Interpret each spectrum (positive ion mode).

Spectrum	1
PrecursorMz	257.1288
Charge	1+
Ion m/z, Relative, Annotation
214.073, 100, C12H10N2O2+•
215.079, 26, 
257.128, 25, precursor
199.051, 7, C11H7N2O2+
159.068, 5, 
102.093, 4, 
216.080, 2, 
145.051, 2, 
204.064, 2, 
123.120, 1, 
202.109, 1, 
214.019, 1, 
120.055, 1, 
128.111, 1, 
185.069, 1, 
The ion is C15H17N2O2+. (p = 1.00). Retention time: 181 s.

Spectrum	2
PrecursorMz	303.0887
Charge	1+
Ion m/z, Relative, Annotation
250.110, 100, C16H14N2O+•
270.055, 52, C15H11ClN2O+•
249.103, 49, C16H13N2O+
235.087, 45, C15H11N2O+
230.061, 38, C13H11ClN2+•
244.053, 29, C14H11ClNO+
272.050, 26, 
285.079, 26, C16H14ClN2O+
257.084, 22, C15H14ClN2+
164.027, 20, C9H7ClN+
222.115, 20, C15H14N2+•
221.108, 19, C15H13N2+
251.113, 17, 
217.053, 16, C12H10ClN2+
228.057, 15, C14H11ClN+
303.089, 15, precursor
207.092, 14, C14H11N2+
201.034, 12, C12H8ClN+•
271.056, 11, 
255.039, 9, 
223.123, 9, C15H15N2+
204.045, 9, 
Formula only (level 4): C16H15ClN2O2, [M+H]+. Retention time: 200 s.

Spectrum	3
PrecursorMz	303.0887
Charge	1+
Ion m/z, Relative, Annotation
250.110, 100, C16H14N2O+•
270.055, 47, C15H11ClN2O+•
249.101, 43, C16H13N2O+
235.089, 37, C14H16ClO+
285.079, 32, C16H14ClN2O+
244.056, 32, 
272.048, 29, C15H11ClNO2+
230.061, 29, C13H11ClN2+•
217.053, 28, C12H10ClN2+
164.025, 27, 
221.107, 26, C15H13N2+
222.114, 25, C15H14N2+•
201.033, 22, C12H8ClN+•
257.084, 20, C15H14ClN2+
207.092, 16, C14H11N2+
213.062, 16, 
219.051, 16, 
232.054, 15, 
251.114, 14, 
228.056, 13, 
303.089, 13, precursor
275.094, 11, C15H16ClN2O+
Formula only (level 4): C16H15ClN2O2, [M+H]+. Retention time: 202 s.

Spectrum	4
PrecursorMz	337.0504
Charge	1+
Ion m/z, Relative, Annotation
284.071, 100, C16H13ClN2O+•
283.063, 69, C16H12ClN2O+
269.048, 59, C15H10ClN2O+
304.019, 37, C15H10Cl2N2O+•
197.987, 35, C9H6Cl2N+
255.068, 34, C15H12ClN2+
306.011, 33, 
264.021, 31, C13H10Cl2N2+•
278.012, 28, 
285.074, 27, 
249.100, 27, 
286.068, 22, 
114.129, 19, 
277.177, 18, 
291.046, 18, C15H13Cl2N2+
289.005, 17, C15H9Cl2NO+•
319.038, 16, 
199.984, 15, 
251.016, 15, 
270.044, 14, C13H14Cl2NO+
305.017, 14, 
234.994, 14, 
C16H15Cl2N2O2+; most likely C16H14Cl2N2O2 as [M+H]+. No structure assigned. (p = 0.95). Retention time: 208 s.
Chance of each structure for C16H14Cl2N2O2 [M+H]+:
  2,8-Dichlororugulovasine A, CNC1Cc2c(Cl)[nH]c3c(Cl)ccc(c23)C12C=C(C)C(=O)O2: 0.26
  other: 0.74

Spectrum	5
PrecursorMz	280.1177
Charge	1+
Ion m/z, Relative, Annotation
178.050, 100, C9H8NO3+
192.065, 52, C10H10NO3+
234.113, 27, C13H16NO3+
179.054, 13, 
193.068, 11, 
166.049, 5, 
235.115, 5, 
173.061, 3, 
165.052, 3, 
159.115, 3, 
278.183, 2, 
148.039, 2, 
193.104, 2, 
209.045, 2, 
202.114, 2, 
147.131, 2, 
236.114, 2, 
219.141, 2, 
145.045, 2, 
123.042, 2, 
164.036, 2, 
204.101, 2, 
C14H18NO5+; most likely C14H17NO5 as [M+H]+. No structure assigned. (p = 0.97). Retention time: 215 s.
Chance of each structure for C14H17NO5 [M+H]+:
  CC(C)CC(C(=O)O)N1Cc2c(O)cc(O)cc2C1=O (in silico): 0.22
  other: 0.78

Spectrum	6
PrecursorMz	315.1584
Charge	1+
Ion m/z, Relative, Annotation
187.076, 100, C12H11O2+
213.091, 28, C14H13O2+
188.079, 15, 
199.076, 15, C13H11O2+
171.080, 6, C12H11O+
315.159, 6, precursor
157.065, 5, C11H9O+
227.143, 4, C16H19O+
159.082, 4, 
269.154, 3, 
214.094, 3, 
201.091, 2, 
173.064, 2, 
197.094, 2, 
251.143, 2, 
225.127, 2, 
161.062, 2, 
145.067, 1, 
183.077, 1, 
185.096, 1, 
129.072, 1, 
160.090, 1, 
The ion is C19H23O4+. Class: Prenol lipids. (p = 1.00). Retention time: 279 s.

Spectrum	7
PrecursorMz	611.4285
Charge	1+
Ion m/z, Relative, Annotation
317.209, 100, C18H30NaO3+
211.143, 62, 
296.197, 39, 
324.229, 29, 
183.149, 26, 
318.208, 17, 
381.247, 11, 
310.211, 9, 
201.159, 8, 
409.280, 8, 
325.230, 8, 
212.149, 6, 
297.195, 5, 
509.310, 4, 
410.284, 3, 
214.155, 3, 
315.155, 3, 
382.252, 3, 
214.121, 3, 
268.202, 2, 
151.110, 2, 
594.397, 2, 
The ion is C36H60NaO6+. This ion alone may not settle the call. (p = 0.95). Retention time: 373 s.

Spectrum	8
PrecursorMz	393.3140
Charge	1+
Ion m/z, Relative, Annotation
209.133, 100, C16H17+
223.149, 89, C17H19+
227.142, 84, C16H19O+
221.134, 83, C17H17+
249.164, 83, C19H21+
267.172, 76, 
195.116, 64, C15H15+
241.158, 60, C17H21O+
157.104, 50, 
197.132, 47, C15H17+
251.177, 44, 
239.144, 38, C17H19O+
211.148, 37, C16H19+
213.130, 33, 
183.116, 28, C14H15+
123.117, 28, C9H15+
268.175, 27, 
234.139, 25, 
305.228, 23, C23H29+
375.305, 23, C28H39+
196.125, 23, C15H16+•
229.160, 22, C16H21O+
Tentative composition C28H41O+. (p = 0.80). Retention time: 456 s.

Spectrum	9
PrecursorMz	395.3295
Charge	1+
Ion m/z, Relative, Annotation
211.148, 100, C16H19+
199.148, 60, C15H19+
251.179, 58, C19H23+
253.196, 51, C19H25+
157.102, 48, C12H13+
197.133, 44, C15H17+
213.164, 41, C16H21+
185.132, 35, C14H17+
223.147, 35, C17H19+
183.116, 34, C14H15+
225.163, 31, C17H21+
209.132, 30, C16H17+
159.117, 29, C12H15+
171.117, 25, C13H15+
293.225, 24, 
195.116, 23, C15H15+
237.164, 22, C18H21+
377.318, 21, 
269.190, 19, C19H25O+
143.087, 19, C11H11+
395.331, 19, precursor
169.102, 18, C13H13+
The ion is C28H43O+. Class: Steroids and steroid derivatives. (p = 1.00). Retention time: 486 s.
Chance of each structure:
  Cerevisterol, CC(C)C(C)C=CC(C)C1CCC2C3=CC(O)C4(O)CC(O)CCC4(C)C3CCC21C as [M+H-2H2O]+: 0.18
  ergosta-5,7,22,24(28)-tetraen-3beta-ol, C=C(C=CC(C)C1CCC2C3=CC=C4CC(O)CCC4(C)C3CCC21C)C(C)C as [M+H]+: 0.14
  2beta,3beta,12alpha-trihydroxyergosta-7,22-diene, CC(C)C(C)C=CC(C)C1CCC2C3=CCC4CC(O)C(O)CC4(C)C3CC(O)C21C as [M+H-2H2O]+: 0.06
  other: 0.62

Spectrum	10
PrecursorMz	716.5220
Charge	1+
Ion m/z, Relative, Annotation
575.501, 100, C37H67O4+
576.504, 40, 
306.277, 12, 
577.513, 12, 
239.238, 9, C16H31O+
337.275, 8, C21H37O3+
263.236, 8, 
109.101, 6, C8H13+
245.223, 5, 
313.269, 5, 
163.149, 4, C12H19+
621.489, 3, 
221.229, 3, 
307.286, 3, 
264.239, 3, 
175.144, 3, 
133.101, 3, 
261.143, 3, 
578.508, 3, 
95.087, 2, 
319.259, 2, 
314.282, 2, 
Lipid: PE 34:2 (C39H74NO8P, [M+H]+). Only the total of carbons and double bonds is known. Retention time: 501 s.

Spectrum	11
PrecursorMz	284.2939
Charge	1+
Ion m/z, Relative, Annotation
284.294, 100, precursor
266.283, 18, C18H36N+
267.286, 4, 
98.099, 3, 
238.253, 2, C16H32N+
252.271, 2, 
95.086, 1, C7H11+
224.237, 1, C15H30N+
126.127, 1, C8H16N+
140.143, 1, C9H18N+
97.100, 1, C7H13+
168.175, 1, C11H22N+
196.207, 1, C13H26N+
109.102, 1, 
182.190, 1, 
96.083, 1, 
210.222, 1, 
253.272, 1, 
C18H38NO+; most likely C18H37NO as [M+H]+. No structure assigned. (p = 0.98). Retention time: 507 s.
Chance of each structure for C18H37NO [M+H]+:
  N-octadecylidenehydroxylamine, CCCCCCCCCCCCCCCCCC=NO: 0.32
  N-octadecan-2-ylidenehydroxylamine, CCCCCCCCCCCCCCCCC(C)=NO: 0.13
  other: 0.55

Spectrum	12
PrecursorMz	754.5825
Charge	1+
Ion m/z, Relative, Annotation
276.268, 100, C19H34N+
280.262, 53, 
556.507, 29, 
538.497, 28, 
376.319, 23, 
277.270, 22, 
259.241, 17, C19H31+
294.278, 16, C19H36NO+
510.502, 13, C36H64N+
574.518, 12, 
539.501, 12, 
526.496, 11, 
281.266, 11, 
557.511, 11, 
394.330, 10, C24H44NO3+
263.236, 7, C18H31O+
558.519, 7, 
377.323, 6, 
736.573, 6, C43H78NO8+
511.504, 5, 
346.308, 5, 
540.509, 5, 
C43H80NO9+; most likely C43H79NO9 as [M+H]+. No structure assigned. (p = 0.99). Retention time: 543 s.

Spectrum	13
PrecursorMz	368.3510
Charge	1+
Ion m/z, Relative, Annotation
282.315, 100, C19H40N+
283.318, 17, 
326.340, 17, 
312.327, 4, C20H42NO+
308.329, 4, 
327.345, 4, 
101.062, 3, 
368.351, 3, precursor
298.309, 2, 
268.299, 1, 
366.371, 1, 
284.325, 1, 
324.328, 1, 
280.297, 1, 
The ion is C23H46NO2+. (p = 0.99). Retention time: 543 s.

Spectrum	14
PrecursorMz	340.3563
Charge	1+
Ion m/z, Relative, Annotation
340.357, 100, precursor
322.347, 12, C22H44N+
323.352, 3, 
97.102, 1, C7H13+
95.086, 1, C7H11+
294.314, 1, 
109.103, 1, 
308.336, 1, 
98.098, 1, 
C22H46NO+; most likely C22H45NO as [M+H]+. No structure assigned. (p = 0.91). Retention time: 568 s.
Chance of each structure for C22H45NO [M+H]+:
  2-[[(Z)-icos-11-enyl]amino]ethanol, CCCCCCCCC=CCCCCCCCCCCNCCO: 0.28
  3-(nonadec-1-enylamino)propan-1-ol, CCCCCCCCCCCCCCCCCC=CNCCCO: 0.06
  CCCCCCCCCCCCCCCCC1CCC(O)C(C)N1 (in silico): 0.03
  other: 0.63

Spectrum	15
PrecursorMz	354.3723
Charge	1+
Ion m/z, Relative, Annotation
354.372, 100, precursor
336.364, 2, C23H46N+
111.122, 1, 
97.104, 1, 
The ion is C23H48NO+. (p = 1.00). Retention time: 573 s.
Chance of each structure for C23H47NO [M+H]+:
  1-(dimethylamino)henicos-12-en-2-ol, CCCCCCCCC=CCCCCCCCCCC(O)CN(C)C: 0.15
  other: 0.85

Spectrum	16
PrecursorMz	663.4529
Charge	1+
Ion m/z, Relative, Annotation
495.266, 100, C30H40O4P+
551.329, 52, C34H48O4P+
439.204, 39, C26H32O4P+
496.270, 31, 
607.392, 21, C38H56O4P+
552.333, 16, 
383.141, 10, C22H24O4P+
440.207, 9, 
608.393, 8, 
663.451, 5, precursor
497.274, 5, 
553.333, 3, 
441.212, 2, 
384.149, 2, 
609.396, 2, 
327.076, 2, 
307.106, 1, 
363.171, 1, 
[M+H]+ of Tris(2,4-di-tert-butylphenyl)phosphate (C42H63O4P); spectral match. CC(C)(C)c1ccc(OP(=O)(Oc2ccc(C(C)(C)C)cc2C(C)(C)C)Oc2ccc(C(C)(C)C)cc2C(C)(C)C)c(C(C)(C)C)c1 A positional isomer or stereoisomer could give the same spectrum. Retention time: 612 s.

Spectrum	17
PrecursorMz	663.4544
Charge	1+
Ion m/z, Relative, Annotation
495.265, 100, C30H40O4P+
551.328, 51, C34H48O4P+
439.202, 34, C26H32O4P+
496.268, 32, 
607.390, 22, C38H56O4P+
552.331, 18, 
383.142, 9, C22H24O4P+
608.392, 9, 
440.208, 9, 
663.455, 7, precursor
497.273, 4, 
553.334, 3, 
609.396, 3, 
384.142, 2, 
327.077, 1, C18H16O4P+
441.211, 1, 
551.235, 1, 
251.046, 1, 
Tris(2,4-di-tert-butylphenyl)phosphate, C42H63O4P, [M+H]+, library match (level 2). SMILES CC(C)(C)c1ccc(OP(=O)(Oc2ccc(C(C)(C)C)cc2C(C)(C)C)Oc2ccc(C(C)(C)C)cc2C(C)(C)C)c(C(C)(C)C)c1. Retention time: 613 s.

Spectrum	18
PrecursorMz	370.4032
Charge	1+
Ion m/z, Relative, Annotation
282.315, 100, C19H40N+
300.325, 54, C19H42NO+
283.319, 18, 
370.406, 11, precursor
301.331, 9, 
284.327, 9, 
268.301, 5, C18H38N+
338.373, 4, 
198.220, 4, 
254.285, 3, 
240.270, 2, 
212.234, 2, 
156.175, 2, 
184.206, 2, 
326.374, 2, 
142.162, 2, 
170.193, 2, 
368.424, 2, 
226.250, 2, 
302.334, 1, 
The ion is C24H52NO+. (p = 0.99). Retention time: 681 s.

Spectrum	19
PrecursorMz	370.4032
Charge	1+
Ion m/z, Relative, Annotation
282.317, 100, C19H40N+
300.327, 65, C19H42NO+
283.319, 21, 
301.332, 12, 
284.331, 8, C19H42N+
338.380, 6, C23H48N+
226.252, 5, 
268.300, 5, C18H38N+
128.144, 4, 
184.205, 4, 
212.240, 3, 
198.223, 3, 
240.270, 3, 
254.288, 3, 
100.114, 2, 
170.189, 2, 
156.173, 2, 
216.234, 2, 
368.423, 2, 
326.379, 2, 
339.383, 2, 
114.128, 2, 
The ion is C24H52NO+. (p = 0.99). Retention time: 683 s.

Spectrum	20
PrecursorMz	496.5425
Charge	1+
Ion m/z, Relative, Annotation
300.325, 100, C19H42NO+
494.562, 23, 
301.328, 15, 
282.314, 7, C19H40N+
284.329, 3, 
268.298, 2, 
302.337, 2, 
356.391, 2, 
258.278, 2, 
383.400, 2, 
328.360, 2, 
226.890, 2, 
240.264, 2, 
267.282, 1, 
326.333, 1, 
283.291, 1, 
310.343, 1, 
241.026, 1, 
211.204, 1, 
352.363, 1, 
352.391, 1, 
339.377, 1, 
The ion is C33H70NO+. (p = 1.00). Retention time: 691 s.

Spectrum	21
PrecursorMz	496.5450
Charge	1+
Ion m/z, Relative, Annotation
300.326, 100, C19H42NO+
301.330, 29, 
494.565, 29, 
282.312, 7, 
328.353, 5, 
283.324, 4, 
284.324, 4, 
240.270, 3, 
251.123, 3, 
302.326, 3, 
478.530, 2, 
268.297, 2, 
270.322, 2, 
366.402, 2, 
342.367, 2, 
114.126, 2, 
190.143, 2, 
338.381, 2, 
356.386, 2, 
298.312, 2, 
296.270, 2, 
493.543, 2, 
The ion is C33H70NO+. (p = 1.00). Retention time: 693 s.

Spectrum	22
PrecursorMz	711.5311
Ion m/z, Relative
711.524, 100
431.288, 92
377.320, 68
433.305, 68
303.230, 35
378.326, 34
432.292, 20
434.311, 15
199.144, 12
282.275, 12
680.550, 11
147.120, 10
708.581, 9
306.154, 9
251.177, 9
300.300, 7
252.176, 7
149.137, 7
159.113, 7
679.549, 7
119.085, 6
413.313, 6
No confident match or formula. Retention time: 725 s.

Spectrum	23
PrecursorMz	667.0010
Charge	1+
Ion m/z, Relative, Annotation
622.033, 100, 
623.029, 25, 
602.015, 22, C19H12F2KN9O8P+
539.996, 8, 
621.960, 7, 
582.011, 6, 
621.901, 4, 
648.993, 4, C19H10F3KN10O9P+
477.986, 4, 
624.034, 4, 
457.972, 3, 
Level 4: C19H12F3N10O10P | [M+K]+. Retention time: 786 s.

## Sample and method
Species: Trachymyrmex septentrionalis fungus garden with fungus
Mass spectrometer: maXis
This injection: material: fungus garden; extract: dichloromethane-methanol 2:1; method: C18 reverse phase, ESI positive, maXis Q-TOF; strain: JKS1884
Data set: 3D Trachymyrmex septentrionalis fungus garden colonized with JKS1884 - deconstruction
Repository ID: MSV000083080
